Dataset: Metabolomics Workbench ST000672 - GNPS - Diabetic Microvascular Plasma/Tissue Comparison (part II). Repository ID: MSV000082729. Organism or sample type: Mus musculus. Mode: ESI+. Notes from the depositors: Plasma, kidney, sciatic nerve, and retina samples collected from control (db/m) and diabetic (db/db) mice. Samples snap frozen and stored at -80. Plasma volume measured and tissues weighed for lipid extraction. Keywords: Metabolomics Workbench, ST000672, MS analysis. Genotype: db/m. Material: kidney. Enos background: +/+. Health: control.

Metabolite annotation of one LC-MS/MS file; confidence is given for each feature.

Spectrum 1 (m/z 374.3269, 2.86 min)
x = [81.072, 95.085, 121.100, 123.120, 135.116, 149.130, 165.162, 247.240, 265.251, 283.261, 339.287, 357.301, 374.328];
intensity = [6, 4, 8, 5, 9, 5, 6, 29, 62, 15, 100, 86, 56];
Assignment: [M+NH4]+ of MG 18:1, C21H40O4.

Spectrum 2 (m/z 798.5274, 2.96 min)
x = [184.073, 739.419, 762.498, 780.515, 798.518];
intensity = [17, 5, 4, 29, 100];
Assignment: No annotation.

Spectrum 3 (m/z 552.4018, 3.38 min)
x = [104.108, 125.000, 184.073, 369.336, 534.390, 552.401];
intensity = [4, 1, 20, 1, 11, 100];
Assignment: Fragments are those of a lysophosphatidylcholine. Mass fits LPC 20:0, C28H58NO7P, as [M+H]+.

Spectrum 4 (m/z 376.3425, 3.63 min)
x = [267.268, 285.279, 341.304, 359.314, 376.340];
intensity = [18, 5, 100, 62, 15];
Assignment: C21H46NO4+; most likely C21H42O4 as [M+NH4]+. No structure assigned.

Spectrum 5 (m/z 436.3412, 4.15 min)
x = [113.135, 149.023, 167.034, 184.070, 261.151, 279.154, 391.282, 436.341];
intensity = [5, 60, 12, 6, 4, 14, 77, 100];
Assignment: C26H46NO4+; most likely C26H42O4 as [M+NH4]+. No structure assigned.

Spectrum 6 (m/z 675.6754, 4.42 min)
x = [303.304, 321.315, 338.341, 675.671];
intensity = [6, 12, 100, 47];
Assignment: Composition C44H87N2O2+; not identified further. Likely class: Fatty Acyls.

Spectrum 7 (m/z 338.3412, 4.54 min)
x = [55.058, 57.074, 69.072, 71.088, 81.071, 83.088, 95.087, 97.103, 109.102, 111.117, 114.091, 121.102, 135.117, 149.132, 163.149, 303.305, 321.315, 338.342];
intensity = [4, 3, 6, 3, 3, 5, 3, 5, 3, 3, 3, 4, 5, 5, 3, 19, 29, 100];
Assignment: Composition C22H44NO+; not identified further. Likely class: Fatty Acyls.

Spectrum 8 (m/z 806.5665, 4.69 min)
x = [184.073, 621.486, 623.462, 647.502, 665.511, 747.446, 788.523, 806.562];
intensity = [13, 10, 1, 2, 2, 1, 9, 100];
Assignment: Fragments are those of a phosphatidylcholine. Mass fits PC 38:6, C46H80NO8P, as [M+H]+.

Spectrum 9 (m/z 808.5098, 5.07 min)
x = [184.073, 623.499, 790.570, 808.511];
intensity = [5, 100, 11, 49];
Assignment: PS 38:6, C44H74NO10P, [M+H]+; phosphatidylserine by its class-specific fragments.

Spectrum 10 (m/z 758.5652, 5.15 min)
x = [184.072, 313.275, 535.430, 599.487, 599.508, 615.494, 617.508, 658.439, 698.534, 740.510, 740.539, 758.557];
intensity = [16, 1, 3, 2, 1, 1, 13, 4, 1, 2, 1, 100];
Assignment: Fragments are those of a phosphatidylcholine. Mass fits PC 34:2, C42H80NO8P, as [M+H]+.

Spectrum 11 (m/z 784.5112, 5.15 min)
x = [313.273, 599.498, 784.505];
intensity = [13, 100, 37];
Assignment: phosphatidylserine; PS 36:4; C42H74NO10P; [M+H]+.

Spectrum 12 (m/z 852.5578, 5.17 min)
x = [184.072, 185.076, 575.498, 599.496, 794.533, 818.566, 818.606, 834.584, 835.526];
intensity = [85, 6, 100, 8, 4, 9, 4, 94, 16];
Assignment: Fragments are those of a phosphatidylinositol. Mass fits PI 34:2, C43H79O13P, as [M+NH4]+.

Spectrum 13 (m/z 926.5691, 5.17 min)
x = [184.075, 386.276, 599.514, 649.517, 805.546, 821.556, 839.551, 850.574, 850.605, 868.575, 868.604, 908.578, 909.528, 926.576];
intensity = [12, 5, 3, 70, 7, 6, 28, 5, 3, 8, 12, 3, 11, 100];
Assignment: [M+NH4]+ of PI 40:7, C49H81O13P (rule-based lipid annotation).

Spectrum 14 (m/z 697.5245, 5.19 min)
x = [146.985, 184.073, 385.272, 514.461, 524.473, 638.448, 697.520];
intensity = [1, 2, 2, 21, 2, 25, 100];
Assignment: [M+Na]+ of SM 32:1;O2, C37H75N2O6P.

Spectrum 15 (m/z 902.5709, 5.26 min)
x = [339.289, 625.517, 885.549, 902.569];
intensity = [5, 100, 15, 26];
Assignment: Lipid: PI 38:5 (C47H81O13P, [M+NH4]+).

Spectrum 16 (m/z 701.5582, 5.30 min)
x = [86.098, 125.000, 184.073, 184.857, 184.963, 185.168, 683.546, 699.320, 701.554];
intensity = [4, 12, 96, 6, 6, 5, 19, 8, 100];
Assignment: Level 3: SM 34:2;O2 | C39H77N2O6P | [M+H]+. Sum composition; the individual chains are not resolved.

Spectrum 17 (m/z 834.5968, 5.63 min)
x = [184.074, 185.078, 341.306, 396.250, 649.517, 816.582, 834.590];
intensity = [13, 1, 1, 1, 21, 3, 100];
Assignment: PC 40:6, C48H84NO8P, [M+H]+; phosphatidylcholine by its class-specific fragments.

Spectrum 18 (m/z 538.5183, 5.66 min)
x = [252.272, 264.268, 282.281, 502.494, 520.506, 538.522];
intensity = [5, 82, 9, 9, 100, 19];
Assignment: Cer 18:1;O2/16:0, C34H67NO3, [M+H]+; ceramide by its class-specific fragments.

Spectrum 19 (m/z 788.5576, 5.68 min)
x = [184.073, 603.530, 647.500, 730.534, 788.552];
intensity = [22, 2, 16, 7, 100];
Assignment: [M+H]+ of PC O-38:8, C46H78NO7P (rule-based lipid annotation).

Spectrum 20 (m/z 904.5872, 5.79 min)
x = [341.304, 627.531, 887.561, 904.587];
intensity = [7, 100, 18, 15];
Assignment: C47H87NO13P+; most likely C47H83O13P as [M+NH4]+. No structure assigned.
